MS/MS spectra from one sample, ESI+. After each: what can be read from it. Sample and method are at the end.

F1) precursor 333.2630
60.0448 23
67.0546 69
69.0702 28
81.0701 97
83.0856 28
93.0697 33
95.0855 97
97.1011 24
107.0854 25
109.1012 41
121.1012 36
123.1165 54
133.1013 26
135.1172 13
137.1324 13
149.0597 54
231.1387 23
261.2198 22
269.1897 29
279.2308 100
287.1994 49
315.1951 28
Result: C18H37O5+; most likely C18H36O5 as [M+H]+. No structure assigned. Likely class: Fatty Acyls. Confidence 0.95. RT = 4.5 min.
Peak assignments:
  279.2308 = C18H31O2+
  137.1324 = C10H17+
  135.1172 = C10H15+
  133.1013 = C10H13+
  123.1165 = C9H15+
  121.1012 = C9H13+
  109.1012 = C8H13+
  107.0854 = C8H11+
  97.1011 = C7H13+
  95.0855 = C7H11+
  93.0697 = C7H9+
  83.0856 = C6H11+
  81.0701 = C6H9+
  69.0702 = C5H9+
  67.0546 = C5H7+

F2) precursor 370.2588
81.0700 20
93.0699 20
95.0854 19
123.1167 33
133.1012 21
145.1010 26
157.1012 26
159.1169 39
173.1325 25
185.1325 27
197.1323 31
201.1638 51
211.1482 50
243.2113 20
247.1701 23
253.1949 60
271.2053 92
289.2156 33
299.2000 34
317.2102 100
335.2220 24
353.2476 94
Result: C20H36NO5+; most likely C20H32O5 as [M+NH4]+. No structure assigned. Confidence 0.90. RT = 4.5 min.
Peak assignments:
  335.2220 = C20H31O4+
  317.2102 = C20H29O3+
  299.2000 = C20H27O2+
  289.2156 = C19H29O2+
  271.2053 = C19H27O+
  253.1949 = C19H25+
  243.2113 = C18H27+
  201.1638 = C15H21+
  197.1323 = C15H17+
  185.1325 = C14H17+
  173.1325 = C13H17+
  159.1169 = C12H15+
  157.1012 = C12H13+
  145.1010 = C11H13+
  133.1012 = C10H13+
  123.1167 = C9H15+
  95.0854 = C7H11+
  93.0699 = C7H9+
  81.0700 = C6H9+

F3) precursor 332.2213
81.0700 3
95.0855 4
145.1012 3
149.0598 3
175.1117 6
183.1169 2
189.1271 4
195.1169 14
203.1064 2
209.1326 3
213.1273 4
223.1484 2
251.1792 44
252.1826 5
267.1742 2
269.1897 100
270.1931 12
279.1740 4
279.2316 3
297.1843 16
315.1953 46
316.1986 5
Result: C20H30NO3+; most likely C20H26O3 as [M+NH4]+. No structure assigned. Confidence 0.93. RT = 4.6 min.
Peak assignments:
  315.1953 = C20H27O3+
  297.1843 = C20H25O2+
  269.1897 = C19H25O+
  251.1792 = C19H23+
  213.1273 = C15H17O+
  175.1117 = C12H15O+

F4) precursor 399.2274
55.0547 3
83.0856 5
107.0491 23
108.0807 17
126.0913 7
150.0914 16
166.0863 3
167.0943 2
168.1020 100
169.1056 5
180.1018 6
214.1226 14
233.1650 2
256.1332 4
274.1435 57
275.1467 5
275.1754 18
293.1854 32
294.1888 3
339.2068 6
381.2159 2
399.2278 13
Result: C23H31N2O4+; most likely C23H30N2O4 as [M+H]+. No structure assigned. Confidence 0.84. RT = 4.6 min.
Peak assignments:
  399.2278 = C23H31N2O4+ (precursor)
  339.2068 = C21H27N2O2+
  293.1854 = C16H25N2O3+
  275.1754 = C16H23N2O2+
  274.1435 = C16H20NO3+
  256.1332 = C16H18NO2+
  214.1226 = C14H16NO+
  180.1018 = C10H14NO2+
  168.1020 = C9H14NO2+
  150.0914 = C9H12NO+
  126.0913 = C7H12NO+
  108.0807 = C7H10N+
  107.0491 = C7H7O+
  83.0856 = C6H11+

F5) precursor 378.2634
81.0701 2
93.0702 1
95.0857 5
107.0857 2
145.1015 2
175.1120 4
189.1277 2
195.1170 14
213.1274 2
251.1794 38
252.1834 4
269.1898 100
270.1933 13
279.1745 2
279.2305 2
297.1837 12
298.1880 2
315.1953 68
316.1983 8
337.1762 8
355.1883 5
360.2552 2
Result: Composition C22H36NO4+; not identified further. Likely class: Prenol lipids. Confidence 0.99. RT = 4.6 min.
Peak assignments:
  315.1953 = C20H27O3+
  269.1898 = C19H25O+
  251.1794 = C19H23+
  195.1170 = C15H15+
  95.0857 = C7H11+

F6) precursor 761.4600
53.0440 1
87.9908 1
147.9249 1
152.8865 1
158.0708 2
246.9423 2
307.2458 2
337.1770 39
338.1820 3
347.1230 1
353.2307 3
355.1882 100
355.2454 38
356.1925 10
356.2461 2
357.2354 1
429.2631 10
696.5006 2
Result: Unassigned. RT = 4.6 min

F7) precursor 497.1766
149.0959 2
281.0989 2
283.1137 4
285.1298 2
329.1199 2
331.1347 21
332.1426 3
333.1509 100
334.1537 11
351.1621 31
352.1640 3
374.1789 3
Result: Unassigned. RT = 4.8 min

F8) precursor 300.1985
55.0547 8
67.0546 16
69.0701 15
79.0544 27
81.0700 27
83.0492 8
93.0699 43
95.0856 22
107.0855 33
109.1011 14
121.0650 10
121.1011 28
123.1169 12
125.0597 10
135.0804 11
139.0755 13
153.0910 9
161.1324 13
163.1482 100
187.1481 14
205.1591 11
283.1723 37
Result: Composition C16H30NO2S+; not identified further. Confidence 0.93. RT = 4.8 min.
Peak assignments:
  283.1723 = C16H27O2S+
  205.1591 = C14H21O+
  187.1481 = C14H19+
  163.1482 = C12H19+
  161.1324 = C12H17+
  153.0910 = C9H13O2+
  139.0755 = C8H11O2+
  135.0804 = C9H11O+
  125.0597 = C7H9O2+
  123.1169 = C9H15+
  121.1011 = C9H13+
  121.0650 = C8H9O+
  109.1011 = C8H13+
  107.0855 = C8H11+
  95.0856 = C7H11+
  93.0699 = C7H9+
  83.0492 = C5H7O+
  81.0700 = C6H9+
  79.0544 = C6H7+
  69.0701 = C5H9+
  67.0546 = C5H7+
  55.0547 = C4H7+

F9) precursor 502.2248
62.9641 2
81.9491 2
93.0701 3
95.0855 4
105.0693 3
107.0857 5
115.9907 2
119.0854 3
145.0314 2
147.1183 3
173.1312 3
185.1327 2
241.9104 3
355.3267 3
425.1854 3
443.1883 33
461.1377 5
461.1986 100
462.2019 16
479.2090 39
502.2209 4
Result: Unassigned. RT = 4.9 min

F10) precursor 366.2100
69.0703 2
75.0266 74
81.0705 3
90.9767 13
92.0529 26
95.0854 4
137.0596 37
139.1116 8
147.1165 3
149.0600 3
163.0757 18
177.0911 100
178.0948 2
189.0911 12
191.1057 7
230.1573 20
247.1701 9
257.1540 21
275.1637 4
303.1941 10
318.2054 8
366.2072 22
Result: C20H32NO3S+; most likely C20H31NO3S as [M+H]+. No structure assigned. Confidence 0.98. RT = 5.1 min.
Peak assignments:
  366.2072 = C20H32NO3S+ (precursor)
  318.2054 = C19H28NO3+
  257.1540 = C17H21O2+
  247.1701 = C16H23O2+
  230.1573 = C12H24NOS+
  189.0911 = C12H13O2+
  177.0911 = C11H13O2+
  163.0757 = C10H11O2+
  139.1116 = C9H15O+
  137.0596 = C8H9O2+
  92.0529 = C3H10NS+
  75.0266 = C3H7S+
Possible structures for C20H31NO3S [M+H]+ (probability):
  16% CSCCNC(=O)C(C)CCCC1(C)CCc2cc(O)cc(C)c2O1 (in silico)
  84% something else

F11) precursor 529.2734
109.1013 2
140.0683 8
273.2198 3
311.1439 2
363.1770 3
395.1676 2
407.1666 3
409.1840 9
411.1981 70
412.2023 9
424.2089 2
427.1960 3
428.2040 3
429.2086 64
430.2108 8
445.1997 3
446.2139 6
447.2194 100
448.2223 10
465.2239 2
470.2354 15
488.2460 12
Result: Unknown. RT = 5.3 min

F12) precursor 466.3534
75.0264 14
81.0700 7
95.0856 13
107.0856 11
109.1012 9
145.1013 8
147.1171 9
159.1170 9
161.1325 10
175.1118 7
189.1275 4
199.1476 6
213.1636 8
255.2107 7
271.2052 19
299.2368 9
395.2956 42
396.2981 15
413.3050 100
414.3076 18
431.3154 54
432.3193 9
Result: Level 3: related to the [M+NH4]+ ion of ChenoDeoxyCholic acid, CC(CCC(=O)O)C1CCC2C3C(O)CC4CC(O)CCC4(C)C3CCC12C, with +C3H4O (+56.0262 Da). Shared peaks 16, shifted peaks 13. Formula C27H44O5, [M+NH4]+. The formula is firmer than the structure. RT = 5.4 min.
Peak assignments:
  431.3154 = C27H43O4+
  413.3050 = C27H41O3+
  395.2956 = C27H39O2+
  189.1275 = C13H17O+
  175.1118 = C12H15O+
  161.1325 = C12H17+
  159.1170 = C12H15+
  147.1171 = C11H15+
  145.1013 = C11H13+
  109.1012 = C8H13+
  107.0856 = C8H11+
  95.0856 = C7H11+
  81.0700 = C6H9+

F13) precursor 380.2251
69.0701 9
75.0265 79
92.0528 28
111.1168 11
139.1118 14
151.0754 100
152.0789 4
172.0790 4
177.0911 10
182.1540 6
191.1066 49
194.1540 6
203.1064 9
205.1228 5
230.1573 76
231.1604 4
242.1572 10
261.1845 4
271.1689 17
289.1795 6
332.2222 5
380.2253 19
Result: C21H34NO3S+; most likely C21H33NO3S as [M+H]+. No structure assigned. Likely class: Benzopyrans. Confidence 0.99. RT = 5.4 min.
Peak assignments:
  380.2253 = C21H34NO3S+ (precursor)
  332.2222 = C20H30NO3+
  289.1795 = C18H25O3+
  271.1689 = C18H23O2+
  261.1845 = C17H25O2+
  242.1572 = C13H24NOS+
  230.1573 = C12H24NOS+
  205.1228 = C13H17O2+
  203.1064 = C13H15O2+
  194.1540 = C12H20NO+
  191.1066 = C12H15O2+
  182.1540 = C11H20NO+
  177.0911 = C11H13O2+
  151.0754 = C9H11O2+
  139.1118 = C9H15O+
  111.1168 = C8H15+
  92.0528 = C3H10NS+
  75.0265 = C3H7S+
  69.0701 = C5H9+
Possible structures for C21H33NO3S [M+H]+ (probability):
  21% CSCCNC(=O)C(C)CCCC1(C)CCc2cc(O)c(C)c(C)c2O1 (in silico)
  79% something else

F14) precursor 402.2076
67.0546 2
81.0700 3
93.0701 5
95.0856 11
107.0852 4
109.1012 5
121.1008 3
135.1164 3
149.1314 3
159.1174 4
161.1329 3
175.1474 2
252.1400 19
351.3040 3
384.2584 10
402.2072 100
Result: C21H33NNaO3S+; most likely C21H33NO3S as [M+Na]+. No structure assigned. Likely class: Benzopyrans. This ion alone may not settle the call. Confidence 0.93. RT = 5.4 min.
Peak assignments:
  402.2072 = C21H33NNaO3S+ (precursor)
  252.1400 = C12H23NNaOS+
  175.1474 = C13H19+
  161.1329 = C12H17+
  159.1174 = C12H15+
  135.1164 = C10H15+
  121.1008 = C9H13+
  109.1012 = C8H13+
  107.0852 = C8H11+
  95.0856 = C7H11+
  93.0701 = C7H9+
  81.0700 = C6H9+
  67.0546 = C5H7+

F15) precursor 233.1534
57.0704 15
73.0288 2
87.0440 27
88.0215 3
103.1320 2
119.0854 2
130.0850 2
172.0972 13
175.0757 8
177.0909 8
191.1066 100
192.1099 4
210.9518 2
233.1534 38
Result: Composition C15H21O2+; not identified further. Confidence 1.00. RT = 5.7 min.
Peak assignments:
  233.1534 = C15H21O2+ (precursor)
  191.1066 = C12H15O2+
  177.0909 = C11H13O2+
  175.0757 = C11H11O2+
  87.0440 = C4H7O2+
  57.0704 = C4H9+

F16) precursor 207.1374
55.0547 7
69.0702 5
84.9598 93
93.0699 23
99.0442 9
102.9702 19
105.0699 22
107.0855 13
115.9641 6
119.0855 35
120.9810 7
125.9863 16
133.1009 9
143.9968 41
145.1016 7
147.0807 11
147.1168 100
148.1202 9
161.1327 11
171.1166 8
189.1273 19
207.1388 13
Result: Composition C13H19O2+; not identified further. Confidence 1.00. RT = 5.7 min.
Peak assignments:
  207.1388 = C13H19O2+ (precursor)
  189.1273 = C13H17O+
  171.1166 = C13H15+
  161.1327 = C12H17+
  147.1168 = C11H15+
  147.0807 = C10H11O+
  145.1016 = C11H13+
  133.1009 = C10H13+
  119.0855 = C9H11+
  107.0855 = C8H11+
  105.0699 = C8H9+
  99.0442 = C5H7O2+
  93.0699 = C7H9+
  69.0702 = C5H9+
  55.0547 = C4H7+

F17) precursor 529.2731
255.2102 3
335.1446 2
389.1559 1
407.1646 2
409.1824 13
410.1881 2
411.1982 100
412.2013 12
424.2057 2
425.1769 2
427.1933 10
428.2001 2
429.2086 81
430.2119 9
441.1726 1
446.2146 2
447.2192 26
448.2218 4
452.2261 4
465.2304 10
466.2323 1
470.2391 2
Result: Unknown. RT = 5.7 min

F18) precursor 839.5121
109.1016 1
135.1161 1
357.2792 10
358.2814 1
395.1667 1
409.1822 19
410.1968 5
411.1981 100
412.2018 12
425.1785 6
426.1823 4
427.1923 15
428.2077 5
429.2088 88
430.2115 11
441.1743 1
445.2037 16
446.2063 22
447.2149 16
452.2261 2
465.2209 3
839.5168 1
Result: No annotation. RT = 5.8 min

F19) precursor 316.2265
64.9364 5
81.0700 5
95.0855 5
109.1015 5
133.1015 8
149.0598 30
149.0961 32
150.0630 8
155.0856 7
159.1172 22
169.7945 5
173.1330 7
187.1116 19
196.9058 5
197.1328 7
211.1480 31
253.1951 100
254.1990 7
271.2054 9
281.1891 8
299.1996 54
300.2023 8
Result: Composition C20H30NO2+; not identified further. Confidence 1.00. RT = 5.9 min.
Peak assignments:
  299.1996 = C20H27O2+
  281.1891 = C20H25O+
  271.2054 = C19H27O+
  253.1951 = C19H25+
  211.1480 = C16H19+
  197.1328 = C15H17+
  187.1116 = C13H15O+
  173.1330 = C13H17+
  159.1172 = C12H15+
  155.0856 = C12H11+
  149.0961 = C10H13O+
  149.0598 = C9H9O2+
  133.1015 = C10H13+
  109.1015 = C8H13+
  95.0855 = C7H11+
  81.0700 = C6H9+

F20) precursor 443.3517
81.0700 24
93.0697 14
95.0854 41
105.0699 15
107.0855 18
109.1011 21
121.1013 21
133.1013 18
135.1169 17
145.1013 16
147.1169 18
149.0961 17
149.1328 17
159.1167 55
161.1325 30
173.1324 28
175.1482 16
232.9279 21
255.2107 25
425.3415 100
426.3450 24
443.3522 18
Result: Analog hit: 7alpha-Hydroxycholesterol | CC(C)CCCC(C)C1CCC2C3C(O)C=C4CC(O)CCC4(C)C3CCC12C | [M+H-H2O]+ | delta +58.0055 | +C2H2O2. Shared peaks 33, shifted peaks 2. Ion formula C29H47O3+. The scaffold is a hypothesis. RT = 5.9 min.
Peak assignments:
  443.3522 = C29H47O3+ (precursor)
  425.3415 = C29H45O2+
  255.2107 = C19H27+
  175.1482 = C13H19+
  173.1324 = C13H17+
  161.1325 = C12H17+
  159.1167 = C12H15+
  149.1328 = C11H17+
  147.1169 = C11H15+
  145.1013 = C11H13+
  135.1169 = C10H15+
  133.1013 = C10H13+
  121.1013 = C9H13+
  109.1011 = C8H13+
  107.0855 = C8H11+
  105.0699 = C8H9+
  95.0854 = C7H11+
  93.0697 = C7H9+
  81.0700 = C6H9+

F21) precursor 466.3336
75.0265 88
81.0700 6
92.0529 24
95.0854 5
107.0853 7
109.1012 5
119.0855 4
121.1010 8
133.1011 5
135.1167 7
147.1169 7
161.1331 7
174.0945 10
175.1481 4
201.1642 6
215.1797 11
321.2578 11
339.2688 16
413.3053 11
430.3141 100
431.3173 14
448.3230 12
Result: C27H48NO3S+; most likely C27H47NO3S as [M+H]+. No structure assigned. Likely class: Steroids and steroid derivatives. Confidence 0.98. RT = 6.0 min.
Peak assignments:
  448.3230 = C27H46NO2S+
  430.3141 = C27H44NOS+
  339.2688 = C24H35O+
  321.2578 = C24H33+
  215.1797 = C16H23+
  201.1642 = C15H21+
  175.1481 = C13H19+
  174.0945 = C8H16NOS+
  161.1331 = C12H17+
  147.1169 = C11H15+
  135.1167 = C10H15+
  133.1011 = C10H13+
  121.1010 = C9H13+
  119.0855 = C9H11+
  109.1012 = C8H13+
  107.0853 = C8H11+
  95.0854 = C7H11+
  92.0529 = C3H10NS+
  81.0700 = C6H9+
  75.0265 = C3H7S+
Possible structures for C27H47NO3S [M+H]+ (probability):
  43% CSCCNC(=O)CCC(C)C1CCC2C3CCC4CC(O)CCC4(C)C3CC(O)C12C
  19% CSCCNC(=O)CCC(C)C1CCC2C3C(O)CC4CC(O)CCC4(C)C3CCC12C
  38% something else

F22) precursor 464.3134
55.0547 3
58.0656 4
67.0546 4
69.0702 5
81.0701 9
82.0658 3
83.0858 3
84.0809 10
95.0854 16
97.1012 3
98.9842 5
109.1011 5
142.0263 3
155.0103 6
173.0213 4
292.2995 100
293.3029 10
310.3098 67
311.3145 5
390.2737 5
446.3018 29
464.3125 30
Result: C23H47NO6P+; most likely C23H46NO6P as [M+H]+. No structure assigned. Likely class: Glycerophospholipids. Confidence 0.98. RT = 6.5 min.
Peak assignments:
  464.3125 = C23H47NO6P+ (precursor)
  446.3018 = C23H45NO5P+
  310.3098 = C20H40NO+
  292.2995 = C20H38N+
  155.0103 = C3H8O5P+
  109.1011 = C8H13+
  98.9842 = H4O4P+
  95.0854 = C7H11+
  84.0809 = C5H10N+
  81.0701 = C6H9+
  69.0702 = C5H9+
Possible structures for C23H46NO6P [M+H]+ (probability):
  13% CCCCCC=CCC=CCCCCCCCCNCCOP(=O)(O)OCC(O)CO (in silico)
  87% something else

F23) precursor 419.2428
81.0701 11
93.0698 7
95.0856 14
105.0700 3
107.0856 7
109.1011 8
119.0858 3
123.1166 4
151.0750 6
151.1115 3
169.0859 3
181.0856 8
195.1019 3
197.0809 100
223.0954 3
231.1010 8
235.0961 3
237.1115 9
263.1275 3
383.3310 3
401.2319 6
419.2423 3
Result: Composition C24H35O6+; not identified further. Likely class: Prenol lipids. Confidence 0.99. RT = 6.6 min.
Peak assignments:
  419.2423 = C24H35O6+ (precursor)
  401.2319 = C24H33O5+
  237.1115 = C13H17O4+
  231.1010 = C14H15O3+
  197.0809 = C10H13O4+
  181.0856 = C10H13O3+
  151.0750 = C9H11O2+
  109.1011 = C8H13+
  107.0856 = C8H11+
  95.0856 = C7H11+
  93.0698 = C7H9+
  81.0701 = C6H9+

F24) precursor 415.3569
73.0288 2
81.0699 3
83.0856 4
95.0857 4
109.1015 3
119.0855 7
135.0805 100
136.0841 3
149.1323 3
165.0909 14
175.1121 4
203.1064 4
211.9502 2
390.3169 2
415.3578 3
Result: Composition C28H47O2+; not identified further. Confidence 0.91. RT = 6.6 min.
Peak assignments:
  415.3578 = C28H47O2+ (precursor)
  175.1121 = C12H15O+
  165.0909 = C10H13O2+
  135.0805 = C9H11O+
  119.0855 = C9H11+

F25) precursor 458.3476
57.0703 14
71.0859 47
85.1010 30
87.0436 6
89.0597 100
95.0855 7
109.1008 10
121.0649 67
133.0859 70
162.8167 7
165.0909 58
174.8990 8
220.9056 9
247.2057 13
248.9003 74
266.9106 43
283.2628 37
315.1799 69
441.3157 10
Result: C25H48NO6+; most likely C25H44O6 as [M+NH4]+. No structure assigned. Confidence 0.99. RT = 6.8 min.
Peak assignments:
  315.1799 = C16H27O6+
  283.2628 = C18H35O2+
  247.2057 = C17H27O+
  165.0909 = C10H13O2+
  121.0649 = C8H9O+
  109.1008 = C8H13+
  95.0855 = C7H11+
  87.0436 = C4H7O2+
  85.1010 = C6H13+
  71.0859 = C5H11+
  57.0703 = C4H9+
Possible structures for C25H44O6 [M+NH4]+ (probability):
  30% CCCCCCC(C)(C)c1ccc(OCCOCCOCCOCCOCCO)cc1
  7% CCCCCCCCCc1ccc(OCCOCCOCCOCCOCCO)cc1
  63% something else

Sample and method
Source: Mus musculus
Acquired on: Q Exactive
Preparation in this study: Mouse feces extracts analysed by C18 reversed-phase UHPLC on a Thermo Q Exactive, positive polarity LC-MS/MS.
Medium: high-fat diet
Material: feces
Genotype: wild type
Data set: SEED - Fpr1
Keywords: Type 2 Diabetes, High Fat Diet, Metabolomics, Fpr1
